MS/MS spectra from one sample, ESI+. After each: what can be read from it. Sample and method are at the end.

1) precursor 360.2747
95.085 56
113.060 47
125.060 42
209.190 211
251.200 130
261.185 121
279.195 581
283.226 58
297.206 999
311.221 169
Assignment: Ion C19H38NO5+, likely [M+NH4]+ of C19H34O5; structure open. Elutes at 10.4 min.
Peak formulas, by exact mass: 311.221 = C18H31O4+ (loss of CH7NO) | 297.206 = C17H29O4+ (loss of C2H9NO) | 283.226 = C17H31O3+ (loss of C2H7NO2) | 279.195 = C17H27O3+ (loss of C2H11NO2) | 261.185 = C17H25O2+ (loss of C2H13NO3) | 251.200 = C16H27O2+ (loss of C3H11NO3) | 209.190 = C14H25O+ (loss of C5H13NO4) | 125.060 = C7H9O2+ | 113.060 = C6H9O2+ | 95.085 = C7H11+

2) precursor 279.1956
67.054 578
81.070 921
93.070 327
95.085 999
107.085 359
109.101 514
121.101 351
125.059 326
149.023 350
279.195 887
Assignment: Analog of b-Caryophyllene oxide (C=C1CCC2OC2(C)CCC2C1CC2(C)C); mass difference +58.0055, +C2H2O2. Likely C17H26O3, observed as [M+H]+. The formula is firmer than the structure. Co-elutes with scan 1, which gives this ion as a fragment: possibly formed in the source. Elutes at 10.5 min.
Peak formulas, by exact mass: 279.195 = precursor | 125.059 = C7H9O2+ (loss of C10H18O) | 121.101 = C9H13+ (loss of C8H14O3) | 109.101 = C8H13+ (loss of C9H14O3) | 107.085 = C8H11+ (loss of C9H16O3) | 95.085 = C7H11+ (loss of C10H16O3) | 93.070 = C7H9+ (loss of C10H18O3) | 81.070 = C6H9+ (loss of C11H18O3) | 67.054 = C5H7+

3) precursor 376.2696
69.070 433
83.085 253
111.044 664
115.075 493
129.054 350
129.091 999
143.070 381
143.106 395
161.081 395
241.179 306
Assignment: Ion C19H38NO6+, likely [M+NH4]+ of C19H34O6; structure open. Elutes at 10.5 min.
Peak formulas, by exact mass: 241.179 = C14H25O3+ (loss of C5H13NO3) | 161.081 = C7H13O4+ | 143.106 = C8H15O2+ | 143.070 = C7H11O3+ | 129.091 = C7H13O2+ | 129.054 = C6H9O3+ | 115.075 = C6H11O2+ | 111.044 = C6H7O2+ | 83.085 = C6H11+ | 69.070 = C5H9+

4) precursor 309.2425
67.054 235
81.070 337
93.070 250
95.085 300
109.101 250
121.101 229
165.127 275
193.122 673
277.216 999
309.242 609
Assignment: Composition C19H33O3+; not identified further. Elutes at 10.4 min.
Peak formulas, by exact mass: 309.242 = precursor | 277.216 = C18H29O2+ (loss of CH4O) | 193.122 = C12H17O2+ (loss of C7H16O) | 165.127 = C11H17O+ (loss of C8H16O2) | 121.101 = C9H13+ (loss of C10H20O3) | 109.101 = C8H13+ | 95.085 = C7H11+ | 93.070 = C7H9+ | 81.070 = C6H9+ | 67.054 = C5H7+

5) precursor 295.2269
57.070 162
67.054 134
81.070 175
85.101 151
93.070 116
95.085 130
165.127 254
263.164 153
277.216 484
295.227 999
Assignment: Ion C18H31O3+, likely [M+H]+ of C18H30O3; structure open. Elutes at 10.5 min.
Structure candidates for C18H30O3 [M+H]+, most likely first: 8-(5-hexylfuran-2-yl)octanoic acid, CCCCCCc1ccc(CCCCCCCC(=O)O)o1 18% | other 82%
Peak formulas, by exact mass: 295.227 = precursor | 277.216 = C18H29O2+ (loss of H2O) | 165.127 = C11H17O+ (loss of C7H14O2) | 95.085 = C7H11+ | 93.070 = C7H9+ | 85.101 = C6H13+ | 81.070 = C6H9+ | 67.054 = C5H7+ | 57.070 = C4H9+

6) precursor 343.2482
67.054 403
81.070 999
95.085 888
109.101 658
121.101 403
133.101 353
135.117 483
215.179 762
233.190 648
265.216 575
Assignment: Ion C19H35O5+, likely [M+H]+ of C19H34O5; structure open. Class: Fatty Acyls. Elutes at 10.3 min.
Peak formulas, by exact mass: 265.216 = C17H29O2+ (loss of C2H6O3) | 233.190 = C16H25O+ (loss of C3H10O4) | 215.179 = C16H23+ (loss of C3H12O5) | 135.117 = C10H15+ | 133.101 = C10H13+ | 121.101 = C9H13+ | 109.101 = C8H13+ | 95.085 = C7H11+ | 81.070 = C6H9+ | 67.054 = C5H7+

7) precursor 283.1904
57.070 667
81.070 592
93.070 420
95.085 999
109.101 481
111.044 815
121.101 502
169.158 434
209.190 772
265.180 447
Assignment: Composition C16H27O4+; not identified further. Elutes at 10.3 min.
Peak formulas, by exact mass: 265.180 = C16H25O3+ (loss of H2O) | 209.190 = C14H25O+ (loss of C2H2O3) | 169.158 = C11H21O+ (loss of C5H6O3) | 121.101 = C9H13+ (loss of C7H14O4) | 111.044 = C6H7O2+ (loss of C10H20O2) | 109.101 = C8H13+ (loss of C8H14O4) | 95.085 = C7H11+ (loss of C9H16O4) | 93.070 = C7H9+ (loss of C9H18O4) | 81.070 = C6H9+ | 57.070 = C4H9+

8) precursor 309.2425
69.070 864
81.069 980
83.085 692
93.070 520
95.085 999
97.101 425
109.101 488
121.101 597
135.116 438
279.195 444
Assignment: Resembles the [M+H]+ spectrum of FA 18:2;O (m/z 297.2424); the precursor differs by +C. That gives C19H32O3 ([M+H]+). The scaffold is a hypothesis. Elutes at 10.4 min.
Peak formulas, by exact mass: 135.116 = C10H15+ (loss of C9H18O3) | 121.101 = C9H13+ (loss of C10H20O3) | 109.101 = C8H13+ | 97.101 = C7H13+ | 95.085 = C7H11+ | 93.070 = C7H9+ | 83.085 = C6H11+ | 81.069 = C6H9+ | 69.070 = C5H9+

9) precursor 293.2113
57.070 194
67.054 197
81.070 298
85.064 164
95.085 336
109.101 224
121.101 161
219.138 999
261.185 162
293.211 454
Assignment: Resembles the [M+H-2H2O]+ spectrum of 8-hydroxy-8-(3-octyloxiran-2-yl)octanoic acid (CCCCCCCCC1OC1C(O)CCCCCCC(=O)O, m/z 279.2319); the precursor differs by +O -H2. That gives C18H29O3+. Treat the relationship as a lead only. Elutes at 10.3 min.
Peak formulas, by exact mass: 293.211 = precursor | 121.101 = C9H13+ (loss of C9H16O3) | 109.101 = C8H13+ (loss of C10H16O3) | 95.085 = C7H11+ (loss of C11H18O3) | 85.064 = C5H9O+ | 81.070 = C6H9+ | 67.054 = C5H7+ | 57.070 = C4H9+

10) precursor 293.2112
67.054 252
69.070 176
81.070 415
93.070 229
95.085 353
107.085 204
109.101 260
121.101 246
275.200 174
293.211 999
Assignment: Composition C18H29O3+; not identified further. Elutes at 10.5 min.
Peak formulas, by exact mass: 293.211 = precursor | 275.200 = C18H27O2+ (loss of H2O) | 121.101 = C9H13+ (loss of C9H16O3) | 109.101 = C8H13+ (loss of C10H16O3) | 107.085 = C8H11+ (loss of C10H18O3) | 95.085 = C7H11+ (loss of C11H18O3) | 93.070 = C7H9+ | 81.070 = C6H9+ | 69.070 = C5H9+ | 67.054 = C5H7+

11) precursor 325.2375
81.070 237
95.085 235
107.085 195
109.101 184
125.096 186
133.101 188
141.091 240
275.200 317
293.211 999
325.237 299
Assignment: Composition C19H33O4+; not identified further. Class: Fatty Acyls. Elutes at 10.5 min.
Peak formulas, by exact mass: 325.237 = precursor | 293.211 = C18H29O3+ (loss of CH4O) | 275.200 = C18H27O2+ (loss of CH6O2) | 141.091 = C8H13O2+ (loss of C11H20O2) | 133.101 = C10H13+ (loss of C9H20O4) | 125.096 = C8H13O+ | 109.101 = C8H13+ | 107.085 = C8H11+ | 95.085 = C7H11+ | 81.070 = C6H9+

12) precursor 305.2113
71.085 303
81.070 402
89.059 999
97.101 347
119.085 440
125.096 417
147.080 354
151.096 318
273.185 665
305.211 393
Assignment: Composition C19H29O3+; not identified further. Elutes at 10.5 min.
Peak formulas, by exact mass: 305.211 = precursor | 273.185 = C18H25O2+ (loss of CH4O) | 147.080 = C10H11O+ (loss of C9H18O2) | 125.096 = C8H13O+ (loss of C11H16O2) | 119.085 = C9H11+ (loss of C10H18O3) | 97.101 = C7H13+ | 81.070 = C6H9+ | 71.085 = C5H11+

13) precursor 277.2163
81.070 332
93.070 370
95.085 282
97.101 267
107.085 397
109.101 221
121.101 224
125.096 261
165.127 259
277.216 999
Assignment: Composition C18H29O2+; not identified further. Possibly formed in the source. Elutes at 10.5 min.
Peak formulas, by exact mass: 277.216 = precursor | 165.127 = C11H17O+ (loss of C7H12O) | 125.096 = C8H13O+ (loss of C10H16O) | 121.101 = C9H13+ (loss of C9H16O2) | 109.101 = C8H13+ (loss of C10H16O2) | 107.085 = C8H11+ (loss of C10H18O2) | 97.101 = C7H13+ (loss of C11H16O2) | 95.085 = C7H11+ (loss of C11H18O2) | 93.070 = C7H9+ (loss of C11H20O2) | 81.070 = C6H9+ (loss of C12H20O2)

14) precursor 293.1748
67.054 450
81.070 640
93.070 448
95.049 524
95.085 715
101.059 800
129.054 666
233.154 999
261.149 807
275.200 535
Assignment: Composition C17H25O4+; not identified further. Elutes at 10.5 min.
Peak formulas, by exact mass: 261.149 = C16H21O3+ (loss of CH4O) | 233.154 = C15H21O2+ (loss of C2H4O2) | 129.054 = C6H9O3+ (loss of C11H16O) | 101.059 = C5H9O2+ (loss of C12H16O2) | 95.085 = C7H11+ (loss of C10H14O4) | 95.049 = C6H7O+ (loss of C11H18O3) | 93.070 = C7H9+ | 81.070 = C6H9+ | 67.054 = C5H7+

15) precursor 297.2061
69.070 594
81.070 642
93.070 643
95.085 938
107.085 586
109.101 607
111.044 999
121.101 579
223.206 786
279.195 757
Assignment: Composition C17H29O4+; not identified further. Elutes at 10.6 min.
Peak formulas, by exact mass: 279.195 = C17H27O3+ (loss of H2O) | 223.206 = C15H27O+ (loss of C2H2O3) | 121.101 = C9H13+ (loss of C8H16O4) | 111.044 = C6H7O2+ (loss of C11H22O2) | 109.101 = C8H13+ (loss of C9H16O4) | 107.085 = C8H11+ (loss of C9H18O4) | 95.085 = C7H11+ | 93.070 = C7H9+ | 81.070 = C6H9+ | 69.070 = C5H9+

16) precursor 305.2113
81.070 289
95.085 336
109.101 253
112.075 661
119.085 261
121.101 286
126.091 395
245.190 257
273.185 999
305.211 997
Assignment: Composition C19H29O3+; not identified further. Elutes at 10.4 min.
Peak formulas, by exact mass: 305.211 = precursor | 273.185 = C18H25O2+ (loss of CH4O) | 245.190 = C17H25O+ (loss of C2H4O2) | 121.101 = C9H13+ (loss of C10H16O3) | 119.085 = C9H11+ (loss of C10H18O3) | 109.101 = C8H13+ (loss of C11H16O3) | 95.085 = C7H11+ | 81.070 = C6H9+

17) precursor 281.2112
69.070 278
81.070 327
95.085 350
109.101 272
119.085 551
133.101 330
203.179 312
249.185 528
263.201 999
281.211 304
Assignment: Composition C17H29O3+; not identified further. Elutes at 10.4 min.
Peak formulas, by exact mass: 281.211 = precursor | 263.201 = C17H27O2+ (loss of H2O) | 249.185 = C16H25O2+ (loss of CH4O) | 203.179 = C15H23+ (loss of C2H6O3) | 133.101 = C10H13+ (loss of C7H16O3) | 119.085 = C9H11+ (loss of C8H18O3) | 109.101 = C8H13+ (loss of C9H16O3) | 95.085 = C7H11+ (loss of C10H18O3) | 81.070 = C6H9+ | 69.070 = C5H9+

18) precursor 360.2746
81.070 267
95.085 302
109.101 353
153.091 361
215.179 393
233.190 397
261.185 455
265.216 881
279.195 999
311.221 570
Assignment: Composition C19H38NO5+; not identified further. Elutes at 10.2 min.
Peak formulas, by exact mass: 311.221 = C18H31O4+ (loss of CH7NO) | 279.195 = C17H27O3+ (loss of C2H11NO2) | 265.216 = C17H29O2+ (loss of C2H9NO3) | 261.185 = C17H25O2+ (loss of C2H13NO3) | 233.190 = C16H25O+ (loss of C3H13NO4) | 215.179 = C16H23+ (loss of C3H15NO5) | 153.091 = C9H13O2+ | 109.101 = C8H13+ | 95.085 = C7H11+ | 81.070 = C6H9+

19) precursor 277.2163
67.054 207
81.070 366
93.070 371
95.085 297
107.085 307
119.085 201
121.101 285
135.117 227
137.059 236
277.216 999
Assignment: Composition C18H29O2+; not identified further. Possibly formed in the source. Elutes at 10.2 min.
Peak formulas, by exact mass: 277.216 = precursor | 137.059 = C8H9O2+ (loss of C10H20) | 135.117 = C10H15+ (loss of C8H14O2) | 121.101 = C9H13+ (loss of C9H16O2) | 119.085 = C9H11+ (loss of C9H18O2) | 107.085 = C8H11+ (loss of C10H18O2) | 95.085 = C7H11+ (loss of C11H18O2) | 93.070 = C7H9+ (loss of C11H20O2) | 81.070 = C6H9+ (loss of C12H20O2) | 67.054 = C5H7+

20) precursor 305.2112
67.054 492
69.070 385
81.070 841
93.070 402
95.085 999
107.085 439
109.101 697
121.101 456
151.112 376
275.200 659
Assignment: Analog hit: FA 18:3;O2 | [M+H-H2O]+ | delta +12.0000 | +C. Ion formula C19H29O3+. The link is tentative. Elutes at 10.3 min.
Peak formulas, by exact mass: 275.200 = C18H27O2+ (loss of CH2O) | 151.112 = C10H15O+ (loss of C9H14O2) | 121.101 = C9H13+ (loss of C10H16O3) | 109.101 = C8H13+ (loss of C11H16O3) | 107.085 = C8H11+ (loss of C11H18O3) | 95.085 = C7H11+ | 93.070 = C7H9+ | 81.070 = C6H9+ | 69.070 = C5H9+ | 67.054 = C5H7+

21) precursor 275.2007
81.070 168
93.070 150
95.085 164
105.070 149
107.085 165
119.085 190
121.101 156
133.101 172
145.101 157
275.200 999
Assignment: Composition C18H27O2+; not identified further. Class: Fatty Acyls. Elutes at 10.5 min.
Peak formulas, by exact mass: 275.200 = precursor | 145.101 = C11H13+ (loss of C7H14O2) | 133.101 = C10H13+ (loss of C8H14O2) | 121.101 = C9H13+ (loss of C9H14O2) | 119.085 = C9H11+ (loss of C9H16O2) | 107.085 = C8H11+ (loss of C10H16O2) | 105.070 = C8H9+ (loss of C10H18O2) | 95.085 = C7H11+ (loss of C11H16O2) | 93.070 = C7H9+ (loss of C11H18O2) | 81.070 = C6H9+ (loss of C12H18O2)

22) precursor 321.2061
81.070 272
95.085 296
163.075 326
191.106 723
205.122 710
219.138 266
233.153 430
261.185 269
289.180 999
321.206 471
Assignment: Composition C19H29O4+; not identified further. Elutes at 10.5 min.
Peak formulas, by exact mass: 321.206 = precursor | 289.180 = C18H25O3+ (loss of CH4O) | 261.185 = C17H25O2+ (loss of C2H4O2) | 233.153 = C15H21O2+ (loss of C4H8O2) | 219.138 = C14H19O2+ (loss of C5H10O2) | 205.122 = C13H17O2+ (loss of C6H12O2) | 191.106 = C12H15O2+ (loss of C7H14O2) | 163.075 = C10H11O2+ (loss of C9H18O2) | 95.085 = C7H11+ | 81.070 = C6H9+

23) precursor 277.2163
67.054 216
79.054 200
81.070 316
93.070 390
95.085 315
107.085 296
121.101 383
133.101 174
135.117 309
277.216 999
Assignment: Composition C18H29O2+; not identified further. Elutes at 10.4 min.
Peak formulas, by exact mass: 277.216 = precursor | 135.117 = C10H15+ (loss of C8H14O2) | 133.101 = C10H13+ (loss of C8H16O2) | 121.101 = C9H13+ (loss of C9H16O2) | 107.085 = C8H11+ (loss of C10H18O2) | 95.085 = C7H11+ (loss of C11H18O2) | 93.070 = C7H9+ (loss of C11H20O2) | 81.070 = C6H9+ (loss of C12H20O2) | 79.054 = C6H7+ (loss of C12H22O2) | 67.054 = C5H7+

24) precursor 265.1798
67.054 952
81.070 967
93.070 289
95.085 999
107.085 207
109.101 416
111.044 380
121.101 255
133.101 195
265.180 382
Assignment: Composition C16H25O3+; not identified further. Elutes at 10.3 min.
Peak formulas, by exact mass: 265.180 = precursor | 133.101 = C10H13+ (loss of C6H12O3) | 121.101 = C9H13+ (loss of C7H12O3) | 111.044 = C6H7O2+ (loss of C10H18O) | 109.101 = C8H13+ (loss of C8H12O3) | 107.085 = C8H11+ (loss of C8H14O3) | 95.085 = C7H11+ (loss of C9H14O3) | 93.070 = C7H9+ (loss of C9H16O3) | 81.070 = C6H9+ (loss of C10H16O3) | 67.054 = C5H7+ (loss of C11H18O3)

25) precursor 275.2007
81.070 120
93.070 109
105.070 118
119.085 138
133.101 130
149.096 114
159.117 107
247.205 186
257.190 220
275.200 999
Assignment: Composition C18H27O2+; not identified further. Class: Fatty Acyls. Elutes at 10.6 min.
Peak formulas, by exact mass: 275.200 = precursor | 257.190 = C18H25O+ (loss of H2O) | 247.205 = C17H27O+ (loss of CO) | 159.117 = C12H15+ (loss of C6H12O2) | 149.096 = C10H13O+ (loss of C8H14O) | 133.101 = C10H13+ (loss of C8H14O2) | 119.085 = C9H11+ (loss of C9H16O2) | 105.070 = C8H9+ (loss of C10H18O2) | 93.070 = C7H9+ (loss of C11H18O2) | 81.070 = C6H9+ (loss of C12H18O2)

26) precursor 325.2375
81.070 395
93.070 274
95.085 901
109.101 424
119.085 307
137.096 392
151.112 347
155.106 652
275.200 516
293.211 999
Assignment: Composition C19H33O4+; not identified further. Elutes at 10.2 min.
Peak formulas, by exact mass: 293.211 = C18H29O3+ (loss of CH4O) | 275.200 = C18H27O2+ (loss of CH6O2) | 155.106 = C9H15O2+ (loss of C10H18O2) | 151.112 = C10H15O+ (loss of C9H18O3) | 137.096 = C9H13O+ (loss of C10H20O3) | 119.085 = C9H11+ | 109.101 = C8H13+ | 95.085 = C7H11+ | 93.070 = C7H9+ | 81.070 = C6H9+

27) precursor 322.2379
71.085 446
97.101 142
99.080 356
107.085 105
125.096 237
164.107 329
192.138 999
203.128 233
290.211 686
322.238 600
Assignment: Ion C19H32NO3+, likely [M+H]+ of C19H31NO3; structure open. Class: Organooxygen compounds. Elutes at 10.5 min.
Peak formulas, by exact mass: 322.238 = precursor | 290.211 = C18H28NO2+ (loss of CH4O) | 192.138 = C12H18NO+ (loss of C7H14O2) | 164.107 = C10H14NO+ (loss of C9H18O2) | 125.096 = C8H13O+ (loss of C11H19NO2) | 107.085 = C8H11+ | 99.080 = C6H11O+ | 97.101 = C7H13+ | 71.085 = C5H11+

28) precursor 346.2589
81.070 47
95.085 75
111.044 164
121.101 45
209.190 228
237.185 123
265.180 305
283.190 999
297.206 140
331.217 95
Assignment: Ion C18H36NO5+, likely [M+NH4]+ of C18H32O5; structure open. Elutes at 10.3 min.
Peak formulas, by exact mass: 297.206 = C17H29O4+ (loss of CH7NO) | 283.190 = C16H27O4+ (loss of C2H9NO) | 265.180 = C16H25O3+ (loss of C2H11NO2) | 237.185 = C15H25O2+ (loss of C3H11NO3) | 209.190 = C14H25O+ (loss of C4H11NO4) | 121.101 = C9H13+ | 111.044 = C6H7O2+ | 95.085 = C7H11+ | 81.070 = C6H9+

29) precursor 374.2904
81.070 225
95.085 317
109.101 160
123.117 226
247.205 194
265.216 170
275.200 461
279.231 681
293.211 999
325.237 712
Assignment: Ion C20H40NO5+, likely [M+NH4]+ of C20H36O5; structure open. Elutes at 10.5 min.
Peak formulas, by exact mass: 325.237 = C19H33O4+ (loss of CH7NO) | 293.211 = C18H29O3+ (loss of C2H11NO2) | 279.231 = C18H31O2+ (loss of C2H9NO3) | 275.200 = C18H27O2+ (loss of C2H13NO3) | 265.216 = C17H29O2+ (loss of C3H11NO3) | 247.205 = C17H27O+ (loss of C3H13NO4) | 123.117 = C9H15+ | 109.101 = C8H13+ | 95.085 = C7H11+ | 81.070 = C6H9+

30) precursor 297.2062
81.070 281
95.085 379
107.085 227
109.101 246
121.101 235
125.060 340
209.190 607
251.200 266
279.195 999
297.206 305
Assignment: Composition C17H29O4+; not identified further. Elutes at 10.4 min.
Peak formulas, by exact mass: 297.206 = precursor | 279.195 = C17H27O3+ (loss of H2O) | 251.200 = C16H27O2+ (loss of CH2O2) | 209.190 = C14H25O+ (loss of C3H4O3) | 125.060 = C7H9O2+ (loss of C10H20O2) | 121.101 = C9H13+ (loss of C8H16O4) | 109.101 = C8H13+ (loss of C9H16O4) | 107.085 = C8H11+ (loss of C9H18O4) | 95.085 = C7H11+ | 81.070 = C6H9+

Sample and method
Mass spectrometer: Orbitrap Fusion Lumos
Preparation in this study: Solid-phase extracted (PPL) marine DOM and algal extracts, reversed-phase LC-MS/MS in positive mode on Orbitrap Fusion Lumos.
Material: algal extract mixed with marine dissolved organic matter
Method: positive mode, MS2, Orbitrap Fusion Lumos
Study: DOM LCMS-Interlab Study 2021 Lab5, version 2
